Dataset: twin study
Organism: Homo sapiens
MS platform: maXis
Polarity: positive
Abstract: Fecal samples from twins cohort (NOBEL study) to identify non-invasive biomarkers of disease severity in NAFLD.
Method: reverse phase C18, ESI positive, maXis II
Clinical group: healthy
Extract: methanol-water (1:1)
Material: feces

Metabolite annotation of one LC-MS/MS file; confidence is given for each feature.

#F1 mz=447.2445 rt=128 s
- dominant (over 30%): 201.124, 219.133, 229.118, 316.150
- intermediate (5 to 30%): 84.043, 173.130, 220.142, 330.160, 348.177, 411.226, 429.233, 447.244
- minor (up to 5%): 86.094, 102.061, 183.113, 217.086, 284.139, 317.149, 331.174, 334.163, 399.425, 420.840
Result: C19H35N4O8+; most likely C19H34N4O8 as [M+H]+. No structure assigned.
Peak formulas, by exact mass: 201.124 C9H17N2O3+; 217.086 C13H13O3+; 219.133 C9H19N2O4+; 229.118 C10H17N2O4+; 334.163 C18H24NO5+; 429.233 C19H33N4O7+ loss of H2O; 447.244 C19H35N4O8+ (precursor)

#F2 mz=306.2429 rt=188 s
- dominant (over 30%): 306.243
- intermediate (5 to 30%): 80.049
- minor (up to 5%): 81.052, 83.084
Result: Ion formula C19H32NO2+; adduct and structure open.
Peak formulas, by exact mass: 80.049 C5H6N+; 306.243 C19H32NO2+ (precursor)

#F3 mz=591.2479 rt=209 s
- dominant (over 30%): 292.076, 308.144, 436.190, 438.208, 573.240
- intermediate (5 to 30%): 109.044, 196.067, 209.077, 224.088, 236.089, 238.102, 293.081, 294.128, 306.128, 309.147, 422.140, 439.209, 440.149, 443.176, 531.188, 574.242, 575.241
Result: C33H36FN2O7+; most likely C33H35FN2O7 as [M+H]+. No structure assigned.
Peak formulas, by exact mass: 109.044 C7H6F+; 238.102 C16H13FN+; 308.144 C20H19FNO+; 422.140 C24H21FNO5+; 531.188 C30H28FN2O6+ loss of C3H8O; 573.240 C33H34FN2O6+ loss of H2O

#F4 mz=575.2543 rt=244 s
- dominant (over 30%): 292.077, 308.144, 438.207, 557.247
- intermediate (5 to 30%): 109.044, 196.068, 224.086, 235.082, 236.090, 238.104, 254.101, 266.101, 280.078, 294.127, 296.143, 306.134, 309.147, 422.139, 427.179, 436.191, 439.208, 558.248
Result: C33H36FN2O6+; most likely C33H35FN2O6 as [M+H]+. No structure assigned.
Candidates for C33H35FN2O6 [M+H]+, with the chance of each: CC(C)C1(C(=O)Nc2ccccc2)C(=O)N(CCC(O)CC(O)CC(=O)O)C(c2ccc(F)cc2)=C1c1ccccc1 (0.48); something else (0.52)
Peak formulas, by exact mass: 109.044 C7H6F+; 224.086 C15H11FN+; 235.082 C12H13NO4+•; 236.090 C12H14NO4+; 292.077 C18H11FNO2+; 308.144 C20H19FNO+; 422.139 C24H21FNO5+; 558.248 C33H35FN2O5+•

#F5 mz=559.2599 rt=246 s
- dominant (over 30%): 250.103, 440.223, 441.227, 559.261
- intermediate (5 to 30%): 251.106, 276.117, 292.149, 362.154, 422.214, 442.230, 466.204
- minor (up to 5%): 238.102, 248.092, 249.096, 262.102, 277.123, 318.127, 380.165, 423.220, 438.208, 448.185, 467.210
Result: C33H36FN2O5+; most likely C33H35FN2O5 as [M+H]+. No structure assigned. Class: Pyrroles.
Peak formulas, by exact mass: 238.102 C16H13FN+; 250.103 C17H13FN+; 276.117 C19H15FN+; 292.149 C20H19FN+; 559.261 C33H36FN2O5+ (precursor)

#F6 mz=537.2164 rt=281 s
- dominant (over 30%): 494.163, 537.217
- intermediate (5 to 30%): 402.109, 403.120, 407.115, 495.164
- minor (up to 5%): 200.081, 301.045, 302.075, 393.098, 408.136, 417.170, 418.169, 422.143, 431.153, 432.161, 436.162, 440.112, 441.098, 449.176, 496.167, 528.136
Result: Precursor ion composition C26H27F2N8O3+; no structure assigned.
Peak formulas, by exact mass: 200.081 C11H10N3O+; 393.098 C18H11F2N8O+; 407.115 C19H13F2N8O+; 422.143 C22H18F2N5O2+; 494.163 C23H20F2N8O3+•; 537.217 C26H27F2N8O3+ (precursor)

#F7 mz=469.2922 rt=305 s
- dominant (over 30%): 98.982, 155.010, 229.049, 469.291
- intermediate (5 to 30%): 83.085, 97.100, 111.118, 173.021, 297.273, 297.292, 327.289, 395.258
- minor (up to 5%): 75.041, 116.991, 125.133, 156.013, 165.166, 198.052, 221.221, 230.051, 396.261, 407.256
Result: Lipid LPG O-16:1 (C22H45O8P, [M+H]+); chains and positions are not fixed.
Peak formulas, by exact mass: 83.085 C6H11+; 125.133 C9H17+; 155.010 C3H8O5P+; 173.021 C3H10O6P+; 327.289 C20H39O3+; 469.291 C22H46O8P+ (precursor)

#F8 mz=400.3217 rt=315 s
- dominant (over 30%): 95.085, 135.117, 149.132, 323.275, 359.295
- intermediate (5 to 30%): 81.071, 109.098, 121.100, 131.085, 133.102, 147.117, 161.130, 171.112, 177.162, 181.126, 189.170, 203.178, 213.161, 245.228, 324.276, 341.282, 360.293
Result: Ion formula C26H42NO2+; adduct and structure open. Class: Steroids and steroid derivatives.
Peak formulas, by exact mass: 81.071 C6H9+; 95.085 C7H11+; 121.100 C9H13+; 131.085 C10H11+; 135.117 C10H15+; 149.132 C11H17+; 177.162 C13H21+; 203.178 C15H23+; 341.282 C24H37O+ loss of C2H5NO; 359.295 C24H39O2+ loss of C2H3N

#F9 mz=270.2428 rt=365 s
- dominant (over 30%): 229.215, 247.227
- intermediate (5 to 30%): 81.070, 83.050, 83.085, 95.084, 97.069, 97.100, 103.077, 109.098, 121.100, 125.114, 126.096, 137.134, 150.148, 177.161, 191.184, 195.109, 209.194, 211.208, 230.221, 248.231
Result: Ion formula C16H32NO2+; adduct and structure open.
Peak formulas, by exact mass: 81.070 C6H9+; 83.050 C5H7O+; 83.085 C6H11+; 95.084 C7H11+; 97.100 C7H13+; 121.100 C9H13+; 229.215 C14H29O2+ loss of C2H3N

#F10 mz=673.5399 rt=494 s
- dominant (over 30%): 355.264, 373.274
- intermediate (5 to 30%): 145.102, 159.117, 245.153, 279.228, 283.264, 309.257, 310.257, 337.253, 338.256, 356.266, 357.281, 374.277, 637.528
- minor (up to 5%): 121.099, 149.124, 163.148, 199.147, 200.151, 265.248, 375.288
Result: C42H73O6+; most likely C42H72O6 as [M+H]+. No structure assigned. Class: Steroids and steroid derivatives.
Candidates for C42H72O6 [M+H]+, with the chance of each: CCCCCCC(O)CCCCCCCCCCC(=O)OC1CCC2(C)C(CCC3C2CC(=O)C2(C)C(C(C)CCC(=O)O)CCC32)C1 (in silico) (0.09); CCCCCCCCC=CCCCCCCCC(=O)OC1CCC2(C)C(C1)CC(O)C1C2CC(O)C2(C)C(C(C)CCC(=O)O)CCC12 (0.07); something else (0.84)
Peak formulas, by exact mass: 145.102 C11H13+; 159.117 C12H15+; 245.153 C16H21O2+; 309.257 C23H33+; 337.253 C24H33O+; 355.264 C24H35O2+; 373.274 C24H37O3+
